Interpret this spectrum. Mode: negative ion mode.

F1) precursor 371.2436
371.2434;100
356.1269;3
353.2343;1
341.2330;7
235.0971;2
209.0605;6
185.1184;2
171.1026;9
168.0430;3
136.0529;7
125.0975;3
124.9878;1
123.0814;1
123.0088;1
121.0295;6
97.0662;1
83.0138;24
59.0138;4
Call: C20H35O6-; most likely C20H36O6 as [M-H]-. No structure assigned. Confidence 0.78. CE 27.5.
Fragment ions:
59.0138 C2H3O2-
83.0138 C4H3O2-
97.0662 C6H9O-
121.0295 C7H5O2-
123.0814 C8H11O-
125.0975 C8H13O-
136.0529 C8H8O2-•
168.0430 C8H8O4-•
171.1026 C9H15O3-
185.1184 C10H17O3-
341.2330 C19H33O5-
353.2343 C20H33O5-
371.2434 C20H35O6- (precursor)

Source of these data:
Source given for the study: Pleuropterus multiflorus
Mass spectrometer: Q Exactive
Title: Reference metabolome of Pleuropterus multiflorus, several tissues, redundant spectra removed
